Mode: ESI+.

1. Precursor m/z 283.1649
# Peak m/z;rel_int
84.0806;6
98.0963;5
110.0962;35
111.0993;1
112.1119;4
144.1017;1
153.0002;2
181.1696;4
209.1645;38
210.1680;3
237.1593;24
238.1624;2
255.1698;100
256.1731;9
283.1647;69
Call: Ion formula C14H23N2O4+; adduct and structure open. Class: Carboxylic acids and derivatives. Confidence 0.94. Retention 249 s.
Fragment ions: 84.0806: C5H10N+ | 98.0963: C6H12N+ | 110.0962: C7H12N+ | 181.1696: C11H21N2+ | 209.1645: C12H21N2O+ | 237.1593: C13H21N2O2+ | 255.1698: C13H23N2O3+ | 283.1647: C14H23N2O4+ (precursor)

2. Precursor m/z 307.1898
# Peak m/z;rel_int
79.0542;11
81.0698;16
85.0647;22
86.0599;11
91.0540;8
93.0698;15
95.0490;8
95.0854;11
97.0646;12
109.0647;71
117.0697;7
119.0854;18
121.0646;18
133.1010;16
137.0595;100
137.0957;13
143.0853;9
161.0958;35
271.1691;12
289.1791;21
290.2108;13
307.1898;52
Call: Ion formula C18H27O4+; adduct and structure open. Confidence 0.99. Retention 255 s.
Fragment ions: 79.0542: C6H7+ | 81.0698: C6H9+ | 85.0647: C5H9O+ | 91.0540: C7H7+ | 93.0698: C7H9+ | 95.0490: C6H7O+ | 95.0854: C7H11+ | 97.0646: C6H9O+ | 109.0647: C7H9O+ | 117.0697: C9H9+ | 119.0854: C9H11+ | 121.0646: C8H9O+ | 133.1010: C10H13+ | 137.0595: C8H9O2+ | 137.0957: C9H13O+ | 143.0853: C11H11+ | 161.0958: C11H13O+ | 271.1691: C18H23O2+ | 289.1791: C18H25O3+ | 307.1898: C18H27O4+ (precursor)

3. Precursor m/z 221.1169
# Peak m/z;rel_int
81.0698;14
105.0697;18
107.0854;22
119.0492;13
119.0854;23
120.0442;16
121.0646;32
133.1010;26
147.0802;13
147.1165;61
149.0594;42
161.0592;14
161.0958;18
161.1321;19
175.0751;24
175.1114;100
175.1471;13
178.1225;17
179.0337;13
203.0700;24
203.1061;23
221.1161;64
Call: Ion formula C13H17O3+; adduct and structure open. Confidence 1.00. Retention 257 s.
Fragment ions: 81.0698: C6H9+ | 105.0697: C8H9+ | 107.0854: C8H11+ | 119.0492: C8H7O+ | 119.0854: C9H11+ | 121.0646: C8H9O+ | 133.1010: C10H13+ | 147.0802: C10H11O+ | 147.1165: C11H15+ | 149.0594: C9H9O2+ | 161.0592: C10H9O2+ | 161.0958: C11H13O+ | 175.0751: C11H11O2+ | 175.1114: C12H15O+ | 203.1061: C13H15O2+ | 221.1161: C13H17O3+ (precursor)

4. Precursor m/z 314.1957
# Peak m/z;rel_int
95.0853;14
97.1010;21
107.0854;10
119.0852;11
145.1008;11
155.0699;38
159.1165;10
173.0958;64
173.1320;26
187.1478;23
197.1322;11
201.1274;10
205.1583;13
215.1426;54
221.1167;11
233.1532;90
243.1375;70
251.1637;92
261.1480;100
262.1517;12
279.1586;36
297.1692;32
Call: C16H28NO5+; most likely C16H24O5 as [M+NH4]+. No structure assigned. Confidence 0.99. Retention 257 s.
Fragment ions: 95.0853: C7H11+ | 97.1010: C7H13+ | 107.0854: C8H11+ | 119.0852: C9H11+ | 145.1008: C11H13+ | 155.0699: C8H11O3+ | 159.1165: C12H15+ | 173.1320: C13H17+ | 187.1478: C14H19+ | 197.1322: C15H17+ | 201.1274: C14H17O+ | 205.1583: C14H21O+ | 215.1426: C15H19O+ | 221.1167: C13H17O3+ | 233.1532: C15H21O2+ | 243.1375: C16H19O2+ | 251.1637: C15H23O3+ | 261.1480: C16H21O3+ | 279.1586: C16H23O4+ | 297.1692: C16H25O5+

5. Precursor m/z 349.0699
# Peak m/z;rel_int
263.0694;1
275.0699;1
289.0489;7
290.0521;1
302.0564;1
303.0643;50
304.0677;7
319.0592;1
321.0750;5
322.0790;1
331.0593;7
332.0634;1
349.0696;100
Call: Ion formula C20H13O6+; adduct and structure open. Confidence 1.00. Retention 257 s.
Fragment ions: 303.0643: C19H11O4+ | 321.0750: C19H13O5+ | 331.0593: C20H11O5+ | 349.0696: C20H13O6+ (precursor)

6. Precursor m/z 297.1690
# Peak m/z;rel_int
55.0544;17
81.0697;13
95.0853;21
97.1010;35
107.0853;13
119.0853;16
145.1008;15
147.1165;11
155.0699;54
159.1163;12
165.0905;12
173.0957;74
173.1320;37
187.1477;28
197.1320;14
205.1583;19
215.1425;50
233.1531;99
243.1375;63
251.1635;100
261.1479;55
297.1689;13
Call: Ion formula C16H25O5+; adduct and structure open. Confidence 0.99. Retention 257 s.
Fragment ions: 55.0544: C4H7+ | 81.0697: C6H9+ | 95.0853: C7H11+ | 97.1010: C7H13+ | 107.0853: C8H11+ | 119.0853: C9H11+ | 145.1008: C11H13+ | 147.1165: C11H15+ | 155.0699: C8H11O3+ | 159.1163: C12H15+ | 165.0905: C10H13O2+ | 173.1320: C13H17+ | 187.1477: C14H19+ | 197.1320: C15H17+ | 205.1583: C14H21O+ | 215.1425: C15H19O+ | 233.1531: C15H21O2+ | 243.1375: C16H19O2+ | 251.1635: C15H23O3+ | 261.1479: C16H21O3+ | 297.1689: C16H25O5+ (precursor)

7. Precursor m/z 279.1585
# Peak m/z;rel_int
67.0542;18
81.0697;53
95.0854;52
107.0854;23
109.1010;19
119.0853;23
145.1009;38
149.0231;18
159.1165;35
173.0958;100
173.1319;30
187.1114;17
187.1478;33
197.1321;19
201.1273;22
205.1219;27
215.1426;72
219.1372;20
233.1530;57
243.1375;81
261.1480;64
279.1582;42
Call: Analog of parthenolide (C=C1C(=O)OC2C1CCC(C)=CCCC1(C)OC21); mass difference +30.0106, +CH2O. Ion C16H23O4+, neutral C16H22O4. The formula is firmer than the structure. May be an in-source fragment of scan 4. Retention 258 s.
Fragment ions: 67.0542: C5H7+ | 81.0697: C6H9+ | 95.0854: C7H11+ | 107.0854: C8H11+ | 109.1010: C8H13+ | 119.0853: C9H11+ | 145.1009: C11H13+ | 159.1165: C12H15+ | 173.0958: C12H13O+ | 187.1114: C13H15O+ | 187.1478: C14H19+ | 201.1273: C14H17O+ | 205.1219: C13H17O2+ | 215.1426: C15H19O+ | 219.1372: C14H19O2+ | 233.1530: C15H21O2+ | 243.1375: C16H19O2+ | 261.1480: C16H21O3+ | 279.1582: C16H23O4+ (precursor)

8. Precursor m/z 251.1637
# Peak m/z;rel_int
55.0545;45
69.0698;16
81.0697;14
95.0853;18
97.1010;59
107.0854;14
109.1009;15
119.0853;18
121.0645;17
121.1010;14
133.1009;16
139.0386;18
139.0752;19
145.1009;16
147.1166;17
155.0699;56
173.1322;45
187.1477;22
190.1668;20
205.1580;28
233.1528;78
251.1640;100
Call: Ion formula C15H23O3+; adduct and structure open. Confidence 1.00. Retention 258 s.
Fragment ions: 55.0545: C4H7+ | 69.0698: C5H9+ | 81.0697: C6H9+ | 95.0853: C7H11+ | 97.1010: C7H13+ | 107.0854: C8H11+ | 109.1009: C8H13+ | 119.0853: C9H11+ | 121.0645: C8H9O+ | 133.1009: C10H13+ | 139.0386: C7H7O3+ | 139.0752: C8H11O2+ | 145.1009: C11H13+ | 147.1166: C11H15+ | 155.0699: C8H11O3+ | 173.1322: C13H17+ | 187.1477: C14H19+ | 205.1580: C14H21O+ | 233.1528: C15H21O2+ | 251.1640: C15H23O3+ (precursor)

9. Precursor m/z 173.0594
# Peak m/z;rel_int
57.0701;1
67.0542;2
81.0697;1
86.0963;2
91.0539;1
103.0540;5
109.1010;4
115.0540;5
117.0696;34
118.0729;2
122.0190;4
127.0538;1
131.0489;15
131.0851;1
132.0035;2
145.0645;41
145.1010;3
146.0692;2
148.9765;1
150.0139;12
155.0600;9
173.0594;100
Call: Ion formula C11H9O2+; adduct and structure open. Confidence 1.00. Retention 258 s.
Fragment ions: 103.0540: C8H7+ | 115.0540: C9H7+ | 117.0696: C9H9+ | 131.0489: C9H7O+ | 145.0645: C10H9O+ | 173.0594: C11H9O2+ (precursor)

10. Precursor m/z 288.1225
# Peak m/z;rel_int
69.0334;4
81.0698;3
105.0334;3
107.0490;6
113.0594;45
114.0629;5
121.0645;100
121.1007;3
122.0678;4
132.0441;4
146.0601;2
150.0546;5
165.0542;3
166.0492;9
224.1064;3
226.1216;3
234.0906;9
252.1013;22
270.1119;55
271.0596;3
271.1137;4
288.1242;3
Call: C16H18NO4+; most likely C16H17NO4 as [M+H]+. No structure assigned. Confidence 0.91. Retention 259 s.
Fragment ions: 107.0490: C7H7O+ | 113.0594: C6H9O2+ | 121.0645: C8H9O+ | 132.0441: C8H6NO+ | 150.0546: C8H8NO2+ | 166.0492: C8H8NO3+ | 234.0906: C16H12NO+ | 252.1013: C16H14NO2+ | 270.1119: C16H16NO3+ | 288.1242: C16H18NO4+ (precursor)

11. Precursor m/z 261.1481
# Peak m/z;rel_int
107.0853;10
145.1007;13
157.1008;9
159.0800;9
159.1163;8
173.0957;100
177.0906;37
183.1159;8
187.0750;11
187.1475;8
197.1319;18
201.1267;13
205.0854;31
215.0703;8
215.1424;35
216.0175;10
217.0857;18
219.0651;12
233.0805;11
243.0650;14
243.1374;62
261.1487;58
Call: Ion formula C16H21O3+; adduct and structure open. Confidence 1.00. Retention 259 s.
Fragment ions: 107.0853: C8H11+ | 145.1007: C11H13+ | 157.1008: C12H13+ | 159.0800: C11H11O+ | 159.1163: C12H15+ | 173.0957: C12H13O+ | 177.0906: C11H13O2+ | 183.1159: C14H15+ | 187.0750: C12H11O2+ | 187.1475: C14H19+ | 197.1319: C15H17+ | 201.1267: C14H17O+ | 205.0854: C12H13O3+ | 215.1424: C15H19O+ | 217.0857: C13H13O3+ | 243.1374: C16H19O2+ | 261.1487: C16H21O3+ (precursor)

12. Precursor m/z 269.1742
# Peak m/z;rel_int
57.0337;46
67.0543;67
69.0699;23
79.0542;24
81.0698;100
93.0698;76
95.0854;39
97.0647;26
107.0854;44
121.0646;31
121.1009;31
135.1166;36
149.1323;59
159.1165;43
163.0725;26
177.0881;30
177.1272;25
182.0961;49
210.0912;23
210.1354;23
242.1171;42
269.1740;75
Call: Ion formula C15H25O4+; adduct and structure open. Confidence 1.00. Retention 262 s.
Fragment ions: 57.0337: C3H5O+ | 67.0543: C5H7+ | 69.0699: C5H9+ | 79.0542: C6H7+ | 81.0698: C6H9+ | 93.0698: C7H9+ | 95.0854: C7H11+ | 97.0647: C6H9O+ | 107.0854: C8H11+ | 121.0646: C8H9O+ | 135.1166: C10H15+ | 149.1323: C11H17+ | 159.1165: C12H15+ | 177.1272: C12H17O+ | 269.1740: C15H25O4+ (precursor)

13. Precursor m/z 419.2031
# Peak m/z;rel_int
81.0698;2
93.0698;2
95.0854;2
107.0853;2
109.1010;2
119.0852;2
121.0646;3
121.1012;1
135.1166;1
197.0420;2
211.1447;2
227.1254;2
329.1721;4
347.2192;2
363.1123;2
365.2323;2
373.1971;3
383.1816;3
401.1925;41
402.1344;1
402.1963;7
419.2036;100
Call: C21H32NaO7+; most likely C21H32O7 as [M+Na]+. No structure assigned. Confidence 0.92. Retention 263 s.
Fragment ions: 81.0698: C6H9+ | 93.0698: C7H9+ | 95.0854: C7H11+ | 109.1010: C8H13+ | 121.0646: C8H9O+ | 197.0420: C7H10NaO5+ | 227.1254: C10H20NaO4+ | 329.1721: C18H26NaO4+ | 347.2192: C19H32NaO4+ | 373.1971: C20H30NaO5+ | 401.1925: C21H30NaO6+ | 419.2036: C21H32NaO7+ (precursor)

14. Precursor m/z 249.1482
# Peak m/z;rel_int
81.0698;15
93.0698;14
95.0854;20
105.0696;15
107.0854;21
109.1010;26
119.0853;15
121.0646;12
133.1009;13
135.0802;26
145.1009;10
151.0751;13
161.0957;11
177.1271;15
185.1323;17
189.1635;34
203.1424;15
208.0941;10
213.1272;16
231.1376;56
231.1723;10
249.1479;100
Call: Ion formula C15H21O3+; adduct and structure open. Confidence 1.00. Retention 264 s.
Fragment ions: 81.0698: C6H9+ | 93.0698: C7H9+ | 95.0854: C7H11+ | 105.0696: C8H9+ | 107.0854: C8H11+ | 109.1010: C8H13+ | 119.0853: C9H11+ | 121.0646: C8H9O+ | 133.1009: C10H13+ | 135.0802: C9H11O+ | 145.1009: C11H13+ | 151.0751: C9H11O2+ | 161.0957: C11H13O+ | 177.1271: C12H17O+ | 185.1323: C14H17+ | 203.1424: C14H19O+ | 213.1272: C15H17O+ | 231.1376: C15H19O2+ | 249.1479: C15H21O3+ (precursor)

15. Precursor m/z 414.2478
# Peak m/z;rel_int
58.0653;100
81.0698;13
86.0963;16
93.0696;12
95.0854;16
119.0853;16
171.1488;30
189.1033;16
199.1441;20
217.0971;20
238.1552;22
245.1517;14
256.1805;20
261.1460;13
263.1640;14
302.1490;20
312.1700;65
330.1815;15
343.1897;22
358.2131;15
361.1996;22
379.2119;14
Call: Ion formula C21H36NO7+; adduct and structure open. Confidence 0.98. Retention 265 s.
Fragment ions: 81.0698: C6H9+ | 93.0696: C7H9+ | 95.0854: C7H11+ | 119.0853: C9H11+ | 238.1552: C14H22O3+• | 263.1640: C16H23O3+ | 330.1815: C20H26O4+• | 343.1897: C21H27O4+ | 361.1996: C21H29O5+ | 379.2119: C21H31O6+

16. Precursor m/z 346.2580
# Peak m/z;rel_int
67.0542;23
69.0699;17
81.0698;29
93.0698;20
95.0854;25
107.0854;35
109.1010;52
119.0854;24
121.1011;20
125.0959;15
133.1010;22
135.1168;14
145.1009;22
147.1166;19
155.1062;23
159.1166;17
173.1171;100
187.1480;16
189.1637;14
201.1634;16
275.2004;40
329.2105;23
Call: C18H36NO5+; most likely C18H32O5 as [M+NH4]+. No structure assigned. Class: Fatty Acyls. Confidence 0.95. Retention 266 s.
Fragment ions: 67.0542: C5H7+ | 69.0699: C5H9+ | 81.0698: C6H9+ | 93.0698: C7H9+ | 95.0854: C7H11+ | 107.0854: C8H11+ | 109.1010: C8H13+ | 119.0854: C9H11+ | 125.0959: C8H13O+ | 133.1010: C10H13+ | 135.1168: C10H15+ | 145.1009: C11H13+ | 147.1166: C11H15+ | 155.1062: C9H15O2+ | 159.1166: C12H15+ | 173.1171: C9H17O3+ | 187.1480: C14H19+ | 189.1637: C14H21+ | 201.1634: C15H21+ | 275.2004: C18H27O2+

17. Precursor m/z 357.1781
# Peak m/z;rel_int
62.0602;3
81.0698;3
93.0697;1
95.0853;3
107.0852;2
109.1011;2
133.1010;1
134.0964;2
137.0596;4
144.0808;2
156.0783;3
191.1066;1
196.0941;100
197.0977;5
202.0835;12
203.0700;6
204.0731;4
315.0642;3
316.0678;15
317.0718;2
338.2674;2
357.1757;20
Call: C18H26N2NaO4+; most likely C18H26N2O4 as [M+Na]+. No structure assigned. Class: Carboxylic acids and derivatives. Confidence 0.95. Retention 266 s.
Fragment ions: 196.0941: C8H15NNaO3+ | 202.0835: C10H13NNaO2+ | 203.0700: C12H11O3+ | 357.1757: C18H26N2NaO4+ (precursor)
Chance of each structure for C18H26N2O4 [M+Na]+: Simplicilliumtide H, CCC(C)C(NC(C)=O)C(=O)N(C)C(Cc1ccccc1)C(=O)O 0.28 | CC(=O)NC(CC(C)C)C(=O)N(C)C(Cc1ccccc1)C(=O)O (in silico) 0.10 | CC(NC(=O)C(C)(C)C)C(=O)N(C)C(Cc1ccccc1)C(=O)O 0.06 | other 0.56

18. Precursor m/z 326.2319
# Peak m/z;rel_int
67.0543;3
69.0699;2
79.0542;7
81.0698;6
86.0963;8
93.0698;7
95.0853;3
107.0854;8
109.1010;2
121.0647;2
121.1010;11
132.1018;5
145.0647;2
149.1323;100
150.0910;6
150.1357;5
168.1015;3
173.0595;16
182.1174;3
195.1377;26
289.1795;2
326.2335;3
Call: Ion formula C18H32NO4+; adduct and structure open. Confidence 1.00. Retention 266 s.
Fragment ions: 79.0542: C6H7+ | 81.0698: C6H9+ | 86.0963: C5H12N+ | 93.0698: C7H9+ | 107.0854: C8H11+ | 132.1018: C6H14NO2+ | 149.1323: C11H17+ | 150.0910: C9H12NO+ | 173.0595: C11H9O2+ | 195.1377: C12H19O2+ | 326.2335: C18H32NO4+ (precursor)

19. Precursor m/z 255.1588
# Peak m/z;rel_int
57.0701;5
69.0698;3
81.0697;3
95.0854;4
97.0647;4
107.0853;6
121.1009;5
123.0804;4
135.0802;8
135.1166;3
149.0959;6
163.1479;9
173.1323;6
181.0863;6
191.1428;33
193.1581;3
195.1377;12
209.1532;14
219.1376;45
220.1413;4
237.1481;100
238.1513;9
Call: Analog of Loliolide (CC1(C)CC(O)CC2(C)OC(=O)C=C12); mass difference +58.0419, +C3H6O. Formula C14H22O4, [M+H]+. The formula is firmer than the structure. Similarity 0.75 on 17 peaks. Retention 268 s.
Fragment ions: 81.0697: C6H9+ | 95.0854: C7H11+ | 107.0853: C8H11+ | 123.0804: C8H11O+ | 135.0802: C9H11O+ | 135.1166: C10H15+ | 149.0959: C10H13O+ | 181.0863: C10H13O3+ | 191.1428: C13H19O+ | 193.1581: C13H21O+ | 195.1377: C12H19O2+ | 209.1532: C13H21O2+ | 219.1376: C14H19O2+ | 237.1481: C14H21O3+

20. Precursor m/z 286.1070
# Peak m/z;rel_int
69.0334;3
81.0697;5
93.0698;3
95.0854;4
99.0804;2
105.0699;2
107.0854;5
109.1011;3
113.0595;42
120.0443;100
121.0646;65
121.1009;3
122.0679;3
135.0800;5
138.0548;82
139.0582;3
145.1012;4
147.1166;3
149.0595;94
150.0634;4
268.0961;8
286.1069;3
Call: C16H16NO4+; most likely C16H15NO4 as [M+H]+. No structure assigned. Class: Benzene and substituted derivatives. Confidence 0.97. Retention 268 s.
Fragment ions: 81.0697: C6H9+ | 107.0854: C8H11+ | 113.0595: C6H9O2+ | 120.0443: C7H6NO+ | 121.0646: C8H9O+ | 135.0800: C9H11O+ | 138.0548: C7H8NO2+ | 145.1012: C11H13+ | 149.0595: C9H9O2+ | 268.0961: C16H14NO3+ | 286.1069: C16H16NO4+ (precursor)

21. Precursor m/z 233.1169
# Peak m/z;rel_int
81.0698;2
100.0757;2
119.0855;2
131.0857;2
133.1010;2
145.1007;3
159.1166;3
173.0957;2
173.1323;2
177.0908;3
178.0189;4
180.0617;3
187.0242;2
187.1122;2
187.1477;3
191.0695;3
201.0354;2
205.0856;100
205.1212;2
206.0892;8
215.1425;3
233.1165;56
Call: Ion formula C14H17O3+; adduct and structure open. Confidence 0.99. Retention 269 s.
Fragment ions: 205.0856: C12H13O3+ | 233.1165: C14H17O3+ (precursor)

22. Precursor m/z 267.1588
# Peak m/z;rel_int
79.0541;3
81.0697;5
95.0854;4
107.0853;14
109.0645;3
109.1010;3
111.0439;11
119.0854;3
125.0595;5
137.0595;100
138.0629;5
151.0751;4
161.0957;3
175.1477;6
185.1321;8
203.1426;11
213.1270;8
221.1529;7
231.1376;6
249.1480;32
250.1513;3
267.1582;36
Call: Ion formula C15H23O4+; adduct and structure open. Confidence 1.00. Retention 271 s.
Fragment ions: 81.0697: C6H9+ | 107.0853: C8H11+ | 111.0439: C6H7O2+ | 125.0595: C7H9O2+ | 137.0595: C8H9O2+ | 175.1477: C13H19+ | 185.1321: C14H17+ | 203.1426: C14H19O+ | 213.1270: C15H17O+ | 221.1529: C14H21O2+ | 231.1376: C15H19O2+ | 249.1480: C15H21O3+ | 267.1582: C15H23O4+ (precursor)

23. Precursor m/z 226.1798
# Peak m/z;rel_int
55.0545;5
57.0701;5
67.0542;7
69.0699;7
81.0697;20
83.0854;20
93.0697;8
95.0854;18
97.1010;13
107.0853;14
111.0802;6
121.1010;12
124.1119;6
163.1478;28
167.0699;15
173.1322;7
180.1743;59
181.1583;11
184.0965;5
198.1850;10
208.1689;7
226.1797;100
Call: Ion formula C13H24NO2+; adduct and structure open. Confidence 1.00. Retention 273 s.
Fragment ions: 55.0545: C4H7+ | 57.0701: C4H9+ | 67.0542: C5H7+ | 69.0699: C5H9+ | 81.0697: C6H9+ | 83.0854: C6H11+ | 93.0697: C7H9+ | 95.0854: C7H11+ | 97.1010: C7H13+ | 107.0853: C8H11+ | 111.0802: C7H11O+ | 124.1119: C8H14N+ | 163.1478: C12H19+ | 173.1322: C13H17+ | 180.1743: C12H22N+ | 181.1583: C12H21O+ | 198.1850: C12H24NO+ | 208.1689: C13H22NO+ | 226.1797: C13H24NO2+ (precursor)

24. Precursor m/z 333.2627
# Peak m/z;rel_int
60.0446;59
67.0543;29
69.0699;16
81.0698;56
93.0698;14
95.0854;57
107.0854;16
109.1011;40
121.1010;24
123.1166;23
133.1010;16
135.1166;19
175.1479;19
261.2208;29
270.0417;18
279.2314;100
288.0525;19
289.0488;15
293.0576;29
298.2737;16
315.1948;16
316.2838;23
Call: C18H37O5+; most likely C18H36O5 as [M+H]+. No structure assigned. Class: Fatty Acyls. Confidence 0.94. Retention 276 s.
Fragment ions: 67.0543: C5H7+ | 69.0699: C5H9+ | 81.0698: C6H9+ | 93.0698: C7H9+ | 95.0854: C7H11+ | 107.0854: C8H11+ | 109.1011: C8H13+ | 123.1166: C9H15+ | 133.1010: C10H13+ | 135.1166: C10H15+ | 175.1479: C13H19+ | 261.2208: C18H29O+ | 279.2314: C18H31O2+

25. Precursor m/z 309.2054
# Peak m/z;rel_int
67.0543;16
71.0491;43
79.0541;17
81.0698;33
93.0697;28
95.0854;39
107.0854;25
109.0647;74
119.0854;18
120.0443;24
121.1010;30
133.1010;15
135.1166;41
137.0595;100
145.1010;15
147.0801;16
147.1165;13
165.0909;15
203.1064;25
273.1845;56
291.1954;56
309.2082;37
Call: Ion formula C18H29O4+; adduct and structure open. Confidence 0.99. Retention 280 s.
Fragment ions: 67.0543: C5H7+ | 71.0491: C4H7O+ | 79.0541: C6H7+ | 81.0698: C6H9+ | 93.0697: C7H9+ | 95.0854: C7H11+ | 107.0854: C8H11+ | 109.0647: C7H9O+ | 119.0854: C9H11+ | 133.1010: C10H13+ | 135.1166: C10H15+ | 137.0595: C8H9O2+ | 145.1010: C11H13+ | 147.0801: C10H11O+ | 147.1165: C11H15+ | 165.0909: C10H13O2+ | 273.1845: C18H25O2+ | 291.1954: C18H27O3+ | 309.2082: C18H29O4+ (precursor)

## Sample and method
Organism: Alternaria
Acquired on: Q Exactive
Method: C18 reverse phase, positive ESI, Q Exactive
Extract: ethyl acetate
Material: fungal culture extract
Time: 3 weeks
Data set: Chemical and Genetic Fungal Diversity
Accession: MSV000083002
